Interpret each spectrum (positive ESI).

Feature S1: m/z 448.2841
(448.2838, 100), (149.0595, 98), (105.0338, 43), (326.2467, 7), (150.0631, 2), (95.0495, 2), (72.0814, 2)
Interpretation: Tentative composition C29H38NO3+. Confidence 0.73. Energy setting: 27.5.
Peaks: 448.2838: C29H38NO3+ precursor; 326.2467: C22H32NO+; 149.0595: C9H9O2+; 105.0338: C7H5O+

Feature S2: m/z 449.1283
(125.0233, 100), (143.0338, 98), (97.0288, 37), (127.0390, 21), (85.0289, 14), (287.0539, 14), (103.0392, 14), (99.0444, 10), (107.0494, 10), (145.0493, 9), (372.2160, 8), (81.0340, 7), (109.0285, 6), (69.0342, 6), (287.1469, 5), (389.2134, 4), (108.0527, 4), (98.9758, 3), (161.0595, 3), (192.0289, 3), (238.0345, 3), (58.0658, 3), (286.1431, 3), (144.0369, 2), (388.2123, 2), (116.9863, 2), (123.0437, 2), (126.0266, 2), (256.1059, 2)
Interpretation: Likely formula C18H24O13 ([M+H]+, ion C18H25O13+). Confidence 0.97. Energy setting: 27.5.
Possible structures for C18H24O13 [M+H]+ (probability): CC(O)(CC(=O)O)CC(=O)OCC1OC(Oc2c(CO)occc2=O)C(O)C(O)C1O (in silico), p=0.16; not listed, p=0.84
Peaks: 145.0493: C6H9O4+; 143.0338: C6H7O4+; 127.0390: C6H7O3+; 125.0233: C6H5O3+; 109.0285: C6H5O2+; 107.0494: C7H7O+; 103.0392: C4H7O3+; 99.0444: C5H7O2+; 97.0288: C5H5O2+; 85.0289: C4H5O2+; 81.0340: C5H5O+; 69.0342: C4H5O+

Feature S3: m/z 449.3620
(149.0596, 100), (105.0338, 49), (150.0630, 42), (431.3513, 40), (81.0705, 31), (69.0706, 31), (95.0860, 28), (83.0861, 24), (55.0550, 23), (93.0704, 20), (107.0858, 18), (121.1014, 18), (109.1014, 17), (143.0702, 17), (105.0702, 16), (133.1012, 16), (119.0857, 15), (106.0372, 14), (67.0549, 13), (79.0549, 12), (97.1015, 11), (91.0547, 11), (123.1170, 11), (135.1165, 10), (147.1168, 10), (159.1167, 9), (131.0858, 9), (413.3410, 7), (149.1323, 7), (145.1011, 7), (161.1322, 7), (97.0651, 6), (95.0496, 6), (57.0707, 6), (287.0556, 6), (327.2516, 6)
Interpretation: The ion is C28H49O4+. Confidence 0.92. Energy setting: 27.5.
Peaks: 431.3513: C28H47O3+ (H2O lost); 413.3410: C28H45O2+ (2 H2O lost); 161.1322: C12H17+; 159.1167: C12H15+; 149.1323: C11H17+; 149.0596: C9H9O2+; 147.1168: C11H15+; 145.1011: C11H13+; 143.0702: C7H11O3+; 135.1165: C10H15+; 133.1012: C10H13+; 131.0858: C10H11+; 123.1170: C9H15+; 121.1014: C9H13+; 119.0857: C9H11+; 109.1014: C8H13+; 107.0858: C8H11+; 105.0702: C8H9+; 105.0338: C7H5O+; 97.1015: C7H13+; 97.0651: C6H9O+; 95.0860: C7H11+; 95.0496: C6H7O+; 93.0704: C7H9+; 91.0547: C7H7+; 83.0861: C6H11+; 81.0705: C6H9+; 79.0549: C6H7+; 69.0706: C5H9+; 67.0549: C5H7+; 57.0707: C4H9+; 55.0550: C4H7+

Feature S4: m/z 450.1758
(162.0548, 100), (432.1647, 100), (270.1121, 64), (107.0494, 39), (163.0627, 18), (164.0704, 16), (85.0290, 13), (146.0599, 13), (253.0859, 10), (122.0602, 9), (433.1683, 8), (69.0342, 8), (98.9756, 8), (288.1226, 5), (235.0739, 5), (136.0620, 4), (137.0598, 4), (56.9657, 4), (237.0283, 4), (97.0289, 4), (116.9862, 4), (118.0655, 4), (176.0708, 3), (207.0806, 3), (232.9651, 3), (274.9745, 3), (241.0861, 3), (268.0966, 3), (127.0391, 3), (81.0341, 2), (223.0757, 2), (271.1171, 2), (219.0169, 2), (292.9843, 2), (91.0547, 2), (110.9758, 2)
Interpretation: Likely formula C22H27NO9 ([M+H]+, ion C22H28NO9+). Confidence 0.99. Energy setting: 27.5.
Peaks: 432.1647: C22H26NO8+ (H2O lost); 288.1226: C16H18NO4+; 270.1121: C16H16NO3+; 253.0859: C16H13O3+; 164.0704: C9H10NO2+; 163.0627: C9H9NO2+•; 162.0548: C9H8NO2+; 146.0599: C9H8NO+; 137.0598: C8H9O2+; 122.0602: C7H8NO+; 107.0494: C7H7O+; 85.0290: C4H5O2+; 69.0342: C4H5O+

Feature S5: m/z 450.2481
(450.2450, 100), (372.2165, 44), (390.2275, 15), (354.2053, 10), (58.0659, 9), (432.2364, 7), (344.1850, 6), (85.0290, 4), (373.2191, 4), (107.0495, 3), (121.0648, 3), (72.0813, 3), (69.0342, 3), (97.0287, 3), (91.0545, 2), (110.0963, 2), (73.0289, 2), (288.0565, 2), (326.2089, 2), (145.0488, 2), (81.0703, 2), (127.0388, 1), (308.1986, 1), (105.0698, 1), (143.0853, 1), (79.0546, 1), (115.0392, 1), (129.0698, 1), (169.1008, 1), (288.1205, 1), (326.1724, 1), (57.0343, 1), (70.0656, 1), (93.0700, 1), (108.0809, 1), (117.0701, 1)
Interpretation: No annotation. Energy setting: 27.5.

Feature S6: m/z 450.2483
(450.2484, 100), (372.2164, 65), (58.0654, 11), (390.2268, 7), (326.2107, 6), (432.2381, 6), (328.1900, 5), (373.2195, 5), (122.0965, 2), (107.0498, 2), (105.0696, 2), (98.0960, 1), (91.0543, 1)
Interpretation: Likely formula C24H35NO7 ([M+H]+, ion C24H36NO7+). Likely class: Prenol lipids. Confidence 0.97. Energy setting: 27.5.
Peaks: 450.2484: C24H36NO7+ precursor; 432.2381: C24H34NO6+ (H2O lost); 390.2268: C22H32NO5+ (C2H4O2 lost); 372.2164: C22H30NO4+ (C2H6O3 lost); 328.1900: C20H26NO3+; 326.2107: C21H28NO2+; 58.0654: C3H8N+

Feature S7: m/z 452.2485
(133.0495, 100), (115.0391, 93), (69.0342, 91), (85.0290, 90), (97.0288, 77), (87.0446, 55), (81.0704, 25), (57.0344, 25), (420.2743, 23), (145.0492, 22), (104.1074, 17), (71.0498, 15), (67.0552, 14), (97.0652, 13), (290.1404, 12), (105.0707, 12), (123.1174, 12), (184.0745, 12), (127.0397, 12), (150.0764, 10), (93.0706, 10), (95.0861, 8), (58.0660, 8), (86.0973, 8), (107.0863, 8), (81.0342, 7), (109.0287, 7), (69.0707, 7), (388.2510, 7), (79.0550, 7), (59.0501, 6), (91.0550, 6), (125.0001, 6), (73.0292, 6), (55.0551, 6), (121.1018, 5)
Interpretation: Likely formula C20H34O10 ([M+NH4]+, ion C20H38NO10+). Confidence 0.98. Energy setting: 27.5.
Peaks: 150.0764: C5H12NO4+; 145.0492: C6H9O4+; 133.0495: C5H9O4+; 127.0397: C6H7O3+; 123.1174: C9H15+; 121.1018: C9H13+; 115.0391: C5H7O3+; 109.0287: C6H5O2+; 107.0863: C8H11+; 105.0707: C8H9+; 97.0652: C6H9O+; 97.0288: C5H5O2+; 95.0861: C7H11+; 93.0706: C7H9+; 91.0550: C7H7+; 87.0446: C4H7O2+; 85.0290: C4H5O2+; 81.0704: C6H9+; 81.0342: C5H5O+; 79.0550: C6H7+; 73.0292: C3H5O2+; 71.0498: C4H7O+; 69.0707: C5H9+; 69.0342: C4H5O+; 67.0552: C5H7+; 59.0501: C3H7O+; 57.0344: C3H5O+; 55.0551: C4H7+

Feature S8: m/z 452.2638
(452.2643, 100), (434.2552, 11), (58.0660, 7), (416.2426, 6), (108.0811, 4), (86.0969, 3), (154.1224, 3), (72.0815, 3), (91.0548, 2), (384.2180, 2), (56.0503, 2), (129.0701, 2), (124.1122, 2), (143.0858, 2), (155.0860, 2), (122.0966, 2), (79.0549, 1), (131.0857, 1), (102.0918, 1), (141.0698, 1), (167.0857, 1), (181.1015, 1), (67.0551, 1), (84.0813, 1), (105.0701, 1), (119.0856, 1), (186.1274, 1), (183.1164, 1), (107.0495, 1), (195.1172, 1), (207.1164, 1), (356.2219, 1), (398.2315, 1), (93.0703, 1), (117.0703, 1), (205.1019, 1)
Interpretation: Likely formula C24H37NO7 ([M+H]+, ion C24H38NO7+). Confidence 0.99. Energy setting: 27.5.
Peaks: 452.2643: C24H38NO7+ precursor; 434.2552: C24H36NO6+ (H2O lost); 416.2426: C24H34NO5+ (2 H2O lost); 398.2315: C24H32NO4+ (3 H2O lost); 384.2180: C23H30NO4+ (CH8O3 lost); 356.2219: C22H30NO3+ (C2H8O4 lost); 207.1164: C16H15+; 205.1019: C16H13+; 195.1172: C15H15+; 186.1274: C13H16N+; 183.1164: C14H15+; 181.1015: C14H13+; 167.0857: C13H11+; 155.0860: C12H11+; 154.1224: C9H16NO+; 143.0858: C11H11+; 141.0698: C11H9+; 131.0857: C10H11+; 129.0701: C10H9+; 124.1122: C8H14N+; 122.0966: C8H12N+; 119.0856: C9H11+; 117.0703: C9H9+; 108.0811: C7H10N+; 107.0495: C7H7O+; 105.0701: C8H9+; 102.0918: C5H12NO+; 93.0703: C7H9+; 91.0548: C7H7+; 86.0969: C5H12N+; 84.0813: C5H10N+; 79.0549: C6H7+; 72.0815: C4H10N+; 67.0551: C5H7+; 58.0660: C3H8N+; 56.0503: C3H6N+

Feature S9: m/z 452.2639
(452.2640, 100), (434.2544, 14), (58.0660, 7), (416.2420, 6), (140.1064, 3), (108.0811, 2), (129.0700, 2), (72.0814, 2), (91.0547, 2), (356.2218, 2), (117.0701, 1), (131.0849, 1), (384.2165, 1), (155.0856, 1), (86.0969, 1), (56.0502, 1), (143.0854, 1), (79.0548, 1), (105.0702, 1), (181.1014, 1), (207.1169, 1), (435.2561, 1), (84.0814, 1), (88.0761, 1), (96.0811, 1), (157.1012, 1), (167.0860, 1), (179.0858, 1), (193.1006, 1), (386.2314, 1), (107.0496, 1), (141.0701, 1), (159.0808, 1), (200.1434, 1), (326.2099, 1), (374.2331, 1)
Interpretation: Likely formula C24H37NO7 ([M+H]+, ion C24H38NO7+). Likely class: Prenol lipids. Confidence 0.97. Energy setting: 27.5.
Peaks: 452.2640: C24H38NO7+ precursor; 434.2544: C24H36NO6+ (H2O lost); 416.2420: C24H34NO5+ (2 H2O lost); 386.2314: C23H32NO4+ (CH6O3 lost); 384.2165: C23H30NO4+ (CH8O3 lost); 374.2331: C22H32NO4+ (C2H6O3 lost); 356.2218: C22H30NO3+ (C2H8O4 lost); 207.1169: C16H15+; 200.1434: C14H18N+; 193.1006: C15H13+; 181.1014: C14H13+; 179.0858: C14H11+; 167.0860: C13H11+; 159.0808: C11H11O+; 157.1012: C12H13+; 155.0856: C12H11+; 143.0854: C11H11+; 141.0701: C11H9+; 140.1064: C8H14NO+; 131.0849: C10H11+; 129.0700: C10H9+; 117.0701: C9H9+; 108.0811: C7H10N+; 107.0496: C7H7O+; 105.0702: C8H9+; 96.0811: C6H10N+; 91.0547: C7H7+; 88.0761: C4H10NO+; 86.0969: C5H12N+; 84.0814: C5H10N+; 79.0548: C6H7+; 72.0814: C4H10N+; 58.0660: C3H8N+; 56.0502: C3H6N+

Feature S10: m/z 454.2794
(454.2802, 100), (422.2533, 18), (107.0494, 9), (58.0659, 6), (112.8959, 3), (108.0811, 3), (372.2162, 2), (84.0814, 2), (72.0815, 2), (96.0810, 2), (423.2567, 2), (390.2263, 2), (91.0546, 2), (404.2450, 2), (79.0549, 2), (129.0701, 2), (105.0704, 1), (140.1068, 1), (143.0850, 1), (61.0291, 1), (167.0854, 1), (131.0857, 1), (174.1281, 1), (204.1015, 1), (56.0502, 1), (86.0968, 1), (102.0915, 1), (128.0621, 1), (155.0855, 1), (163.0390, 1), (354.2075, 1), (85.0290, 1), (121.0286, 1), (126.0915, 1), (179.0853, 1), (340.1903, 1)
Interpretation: Likely formula C24H39NO7 ([M+H]+, ion C24H40NO7+). Confidence 0.98. Energy setting: 27.5.
Peaks: 454.2802: C24H40NO7+ precursor; 422.2533: C23H36NO6+ (CH4O lost); 404.2450: C23H34NO5+ (CH6O2 lost); 390.2263: C22H32NO5+ (C2H8O2 lost); 372.2162: C22H30NO4+ (C2H10O3 lost); 354.2075: C22H28NO3+; 340.1903: C21H26NO3+; 204.1015: C12H14NO2+; 179.0853: C14H11+; 174.1281: C12H16N+; 167.0854: C13H11+; 163.0390: C9H7O3+; 155.0855: C12H11+; 143.0850: C11H11+; 140.1068: C8H14NO+; 131.0857: C10H11+; 129.0701: C10H9+; 126.0915: C7H12NO+; 121.0286: C7H5O2+; 108.0811: C7H10N+; 107.0494: C7H7O+; 105.0704: C8H9+; 102.0915: C5H12NO+; 96.0810: C6H10N+; 91.0546: C7H7+; 86.0968: C5H12N+; 85.0290: C4H5O2+; 84.0814: C5H10N+; 79.0549: C6H7+; 72.0815: C4H10N+; 61.0291: C2H5O2+; 58.0659: C3H8N+; 56.0502: C3H6N+

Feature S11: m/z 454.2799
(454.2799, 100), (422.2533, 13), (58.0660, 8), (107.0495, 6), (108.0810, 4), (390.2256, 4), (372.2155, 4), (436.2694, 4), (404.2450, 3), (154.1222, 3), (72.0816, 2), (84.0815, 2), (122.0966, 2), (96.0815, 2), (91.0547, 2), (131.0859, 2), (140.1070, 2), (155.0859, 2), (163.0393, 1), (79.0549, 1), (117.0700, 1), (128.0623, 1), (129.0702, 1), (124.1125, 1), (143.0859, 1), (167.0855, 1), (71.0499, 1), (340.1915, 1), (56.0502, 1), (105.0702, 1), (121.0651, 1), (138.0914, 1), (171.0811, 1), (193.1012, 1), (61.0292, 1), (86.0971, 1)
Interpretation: Likely formula C24H39NO7 ([M+H]+, ion C24H40NO7+). Confidence 0.98. Energy setting: 27.5.
Peaks: 454.2799: C24H40NO7+ precursor; 436.2694: C24H38NO6+ (H2O lost); 422.2533: C23H36NO6+ (CH4O lost); 404.2450: C23H34NO5+ (CH6O2 lost); 372.2155: C19H32O7+•; 340.1915: C21H26NO3+; 193.1012: C15H13+; 171.0811: C12H11O+; 167.0855: C13H11+; 163.0393: C9H7O3+; 155.0859: C12H11+; 154.1222: C9H16NO+; 143.0859: C11H11+; 140.1070: C8H14NO+; 138.0914: C8H12NO+; 131.0859: C10H11+; 129.0702: C10H9+; 128.0623: C10H8+•; 124.1125: C8H14N+; 122.0966: C8H12N+; 121.0651: C8H9O+; 117.0700: C9H9+; 108.0810: C7H10N+; 107.0495: C7H7O+; 105.0702: C8H9+; 96.0815: C6H10N+; 91.0547: C7H7+; 86.0971: C5H12N+; 84.0815: C5H10N+; 79.0549: C6H7+; 72.0816: C4H10N+; 71.0499: C4H7O+; 61.0292: C2H5O2+; 58.0660: C3H8N+; 56.0502: C3H6N+

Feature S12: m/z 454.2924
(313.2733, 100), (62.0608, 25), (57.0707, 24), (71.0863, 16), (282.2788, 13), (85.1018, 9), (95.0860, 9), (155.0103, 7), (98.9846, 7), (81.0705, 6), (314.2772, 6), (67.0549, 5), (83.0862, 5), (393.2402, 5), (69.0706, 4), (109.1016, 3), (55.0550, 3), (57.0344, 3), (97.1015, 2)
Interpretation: LPE 16:0, C21H44NO7P, [M+H]+; lysophosphatidylethanolamine by its class-specific fragments. The spectrum gives chain length, not branching or attachment site. Energy setting: 27.5.
Peaks: 393.2402: C19H38O6P+ (C2H7NO lost); 313.2733: C19H37O3+; 282.2788: C18H36NO+; 155.0103: C3H8O5P+; 98.9846: H4O4P+; 95.0860: C7H11+; 85.1018: C6H13+; 83.0862: C6H11+; 81.0705: C6H9+; 71.0863: C5H11+; 69.0706: C5H9+; 67.0549: C5H7+; 62.0608: C2H8NO+; 57.0707: C4H9+

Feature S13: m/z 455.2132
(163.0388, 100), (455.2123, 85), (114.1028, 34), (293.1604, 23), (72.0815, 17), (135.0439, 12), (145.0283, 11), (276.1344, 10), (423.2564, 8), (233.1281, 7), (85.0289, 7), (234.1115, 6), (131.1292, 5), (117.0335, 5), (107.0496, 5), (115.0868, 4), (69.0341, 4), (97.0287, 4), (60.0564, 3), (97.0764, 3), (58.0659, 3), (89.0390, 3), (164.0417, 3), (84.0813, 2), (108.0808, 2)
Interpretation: Likely formula C20H30N4O8 ([M+H]+, ion C20H31N4O8+). Confidence 0.94. Energy setting: 27.5.
Peaks: 455.2123: C20H31N4O8+ precursor; 276.1344: C14H18N3O3+; 233.1281: C13H17N2O2+; 163.0388: C9H7O3+; 145.0283: C9H5O2+; 135.0439: C8H7O2+; 131.1292: C5H15N4+; 117.0335: C8H5O+; 115.0868: C5H11N2O+; 114.1028: C5H12N3+; 107.0496: C7H7O+; 85.0289: C4H5O2+; 72.0815: C4H10N+

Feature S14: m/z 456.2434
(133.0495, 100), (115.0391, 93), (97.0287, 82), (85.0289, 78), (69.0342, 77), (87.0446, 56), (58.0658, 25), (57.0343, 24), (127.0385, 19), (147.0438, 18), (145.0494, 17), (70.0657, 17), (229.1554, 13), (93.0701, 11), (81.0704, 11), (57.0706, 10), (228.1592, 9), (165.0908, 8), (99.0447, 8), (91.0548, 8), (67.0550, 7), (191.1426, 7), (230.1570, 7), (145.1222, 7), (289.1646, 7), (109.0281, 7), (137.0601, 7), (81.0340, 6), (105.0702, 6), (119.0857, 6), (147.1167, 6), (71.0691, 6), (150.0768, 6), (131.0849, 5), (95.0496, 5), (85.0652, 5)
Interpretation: The ion is C19H38NO11+. Likely class: Fatty Acyls. Confidence 0.97. Energy setting: 27.5.
Peaks: 289.1646: C14H25O6+; 228.1592: C12H22NO3+; 191.1426: C13H19O+; 165.0908: C10H13O2+; 150.0768: C5H12NO4+; 147.1167: C11H15+; 147.0438: C9H7O2+; 145.1222: C8H17O2+; 145.0494: C6H9O4+; 137.0601: C8H9O2+; 133.0495: C5H9O4+; 131.0849: C10H11+; 127.0385: C6H7O3+; 119.0857: C9H11+; 115.0391: C5H7O3+; 109.0281: C6H5O2+; 105.0702: C8H9+; 99.0447: C5H7O2+; 97.0287: C5H5O2+; 95.0496: C6H7O+; 93.0701: C7H9+; 91.0548: C7H7+; 87.0446: C4H7O2+; 85.0652: C5H9O+; 85.0289: C4H5O2+; 81.0704: C6H9+; 81.0340: C5H5O+; 69.0342: C4H5O+; 67.0550: C5H7+; 57.0706: C4H9+; 57.0343: C3H5O+

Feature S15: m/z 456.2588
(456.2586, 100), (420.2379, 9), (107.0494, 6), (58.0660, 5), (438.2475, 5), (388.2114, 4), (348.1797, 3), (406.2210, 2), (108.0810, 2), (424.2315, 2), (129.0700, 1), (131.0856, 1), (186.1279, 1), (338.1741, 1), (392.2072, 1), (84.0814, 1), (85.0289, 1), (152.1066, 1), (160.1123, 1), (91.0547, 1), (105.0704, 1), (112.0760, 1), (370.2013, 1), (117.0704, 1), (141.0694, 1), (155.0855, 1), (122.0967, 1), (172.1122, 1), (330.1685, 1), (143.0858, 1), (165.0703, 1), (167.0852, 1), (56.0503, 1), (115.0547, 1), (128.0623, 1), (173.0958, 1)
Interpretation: Likely formula C23H37NO8 ([M+H]+, ion C23H38NO8+). Confidence 0.99. Energy setting: 27.5.
Peaks: 456.2586: C23H38NO8+ precursor; 438.2475: C23H36NO7+ (H2O lost); 420.2379: C23H34NO6+ (2 H2O lost); 406.2210: C22H32NO6+ (CH6O2 lost); 392.2072: C21H30NO6+ (C2H8O2 lost); 388.2114: C22H30NO5+ (CH8O3 lost); 370.2013: C22H28NO4+ (CH10O4 lost); 338.1741: C21H24NO3+; 330.1685: C16H26O7+•; 186.1279: C13H16N+; 173.0958: C12H13O+; 172.1122: C12H14N+; 167.0852: C13H11+; 165.0703: C13H9+; 160.1123: C11H14N+; 155.0855: C12H11+; 152.1066: C9H14NO+; 143.0858: C11H11+; 141.0694: C11H9+; 131.0856: C10H11+; 129.0700: C10H9+; 122.0967: C8H12N+; 117.0704: C9H9+; 115.0547: C9H7+; 112.0760: C6H10NO+; 108.0810: C7H10N+; 107.0494: C7H7O+; 105.0704: C8H9+; 91.0547: C7H7+; 85.0289: C4H5O2+; 84.0814: C5H10N+; 58.0660: C3H8N+; 56.0503: C3H6N+

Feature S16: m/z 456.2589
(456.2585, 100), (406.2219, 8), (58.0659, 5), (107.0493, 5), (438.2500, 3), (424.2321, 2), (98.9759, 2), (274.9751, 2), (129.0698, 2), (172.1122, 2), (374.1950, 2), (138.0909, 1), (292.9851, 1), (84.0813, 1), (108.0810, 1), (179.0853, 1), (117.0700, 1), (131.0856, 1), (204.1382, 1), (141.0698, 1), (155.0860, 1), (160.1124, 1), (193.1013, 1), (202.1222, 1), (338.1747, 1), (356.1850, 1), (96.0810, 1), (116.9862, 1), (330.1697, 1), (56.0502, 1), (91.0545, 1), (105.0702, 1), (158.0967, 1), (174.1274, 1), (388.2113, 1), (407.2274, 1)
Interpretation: Likely formula C23H37NO8 ([M+H]+, ion C23H38NO8+). Confidence 0.99. Energy setting: 27.5.
Peaks: 456.2585: C23H38NO8+ precursor; 438.2500: C23H36NO7+ (H2O lost); 424.2321: C22H34NO7+ (CH4O lost); 406.2219: C22H32NO6+ (CH6O2 lost); 388.2113: C22H30NO5+ (CH8O3 lost); 374.1950: C21H28NO5+ (C2H10O3 lost); 356.1850: C21H26NO4+; 338.1747: C21H24NO3+; 204.1382: C13H18NO+; 202.1222: C13H16NO+; 193.1013: C15H13+; 179.0853: C14H11+; 174.1274: C12H16N+; 172.1122: C12H14N+; 160.1124: C11H14N+; 158.0967: C11H12N+; 155.0860: C12H11+; 141.0698: C11H9+; 138.0909: C8H12NO+; 131.0856: C10H11+; 129.0698: C10H9+; 117.0700: C9H9+; 108.0810: C7H10N+; 107.0493: C7H7O+; 105.0702: C8H9+; 96.0810: C6H10N+; 91.0545: C7H7+; 84.0813: C5H10N+; 58.0659: C3H8N+; 56.0502: C3H6N+

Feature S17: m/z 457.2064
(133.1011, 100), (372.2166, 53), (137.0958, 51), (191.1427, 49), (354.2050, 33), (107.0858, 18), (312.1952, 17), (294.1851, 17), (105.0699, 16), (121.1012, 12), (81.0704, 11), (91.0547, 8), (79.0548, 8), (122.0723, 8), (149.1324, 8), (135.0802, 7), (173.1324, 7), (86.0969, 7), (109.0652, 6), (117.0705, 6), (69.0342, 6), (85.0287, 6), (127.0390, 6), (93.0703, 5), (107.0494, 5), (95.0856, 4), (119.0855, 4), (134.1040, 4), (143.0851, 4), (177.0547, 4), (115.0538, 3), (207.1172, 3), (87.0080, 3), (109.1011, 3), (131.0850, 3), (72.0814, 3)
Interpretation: Likely formula C22H32O10 ([M+H]+, ion C22H33O10+). Confidence 0.93. Energy setting: 27.5.
Possible structures for C22H32O10 [M+H]+ (probability): CC1=CC(=O)CC(C)(C)C1C=CC(C)OC1OC(COC(=O)CC(=O)O)C(O)C(O)C1O (in silico), p=0.21; not listed, p=0.79
Peaks: 354.2050: C19H30O6+•; 191.1427: C13H19O+; 173.1324: C13H17+; 149.1324: C11H17+; 137.0958: C9H13O+; 135.0802: C9H11O+; 133.1011: C10H13+; 127.0390: C6H7O3+; 121.1012: C9H13+; 119.0855: C9H11+; 117.0705: C9H9+; 109.0652: C7H9O+; 107.0858: C8H11+; 107.0494: C7H7O+; 105.0699: C8H9+; 95.0856: C7H11+; 93.0703: C7H9+; 91.0547: C7H7+; 85.0287: C4H5O2+; 81.0704: C6H9+; 79.0548: C6H7+; 69.0342: C4H5O+

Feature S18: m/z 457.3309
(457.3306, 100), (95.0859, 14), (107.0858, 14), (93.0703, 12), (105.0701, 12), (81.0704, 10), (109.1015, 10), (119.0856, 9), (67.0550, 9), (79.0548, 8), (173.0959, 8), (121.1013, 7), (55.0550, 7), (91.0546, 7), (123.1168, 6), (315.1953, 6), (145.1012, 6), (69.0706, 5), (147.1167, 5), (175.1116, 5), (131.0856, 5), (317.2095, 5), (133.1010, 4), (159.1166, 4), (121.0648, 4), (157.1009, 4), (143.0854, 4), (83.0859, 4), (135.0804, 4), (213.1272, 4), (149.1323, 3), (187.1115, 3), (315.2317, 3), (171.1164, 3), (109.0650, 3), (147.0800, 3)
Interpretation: Level 3: related to the [M+H]+ ion of a known compound, CC(C(O)C=CC(C)(C)O)C1CCC2(C)C3C(=O)C=C4C(CCC(O)C4(C)C)C3(C)CCC12C, with -CH4 (-16.0313 Da). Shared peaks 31, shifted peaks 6. Formula C29H44O4, [M+H]+. The formula is firmer than the structure. Energy setting: 27.5.
Peaks: 457.3306: C29H45O4+ precursor; 187.1115: C13H15O+; 175.1116: C12H15O+; 173.0959: C12H13O+; 171.1164: C13H15+; 159.1166: C12H15+; 157.1009: C12H13+; 149.1323: C11H17+; 147.1167: C11H15+; 147.0800: C10H11O+; 145.1012: C11H13+; 143.0854: C11H11+; 135.0804: C9H11O+; 133.1010: C10H13+; 131.0856: C10H11+; 123.1168: C9H15+; 121.1013: C9H13+; 121.0648: C8H9O+; 119.0856: C9H11+; 109.1015: C8H13+; 109.0650: C7H9O+; 107.0858: C8H11+; 105.0701: C8H9+; 95.0859: C7H11+; 93.0703: C7H9+; 91.0546: C7H7+; 83.0859: C6H11+; 81.0704: C6H9+; 79.0548: C6H7+; 69.0706: C5H9+; 67.0550: C5H7+; 55.0550: C4H7+

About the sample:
Organism listed for the study: Aconitum carmichaelii
Instrument: Q Exactive
Data set: Reference metabolome of Aconitum carmichaelii, several tissues, redundant spectra removed
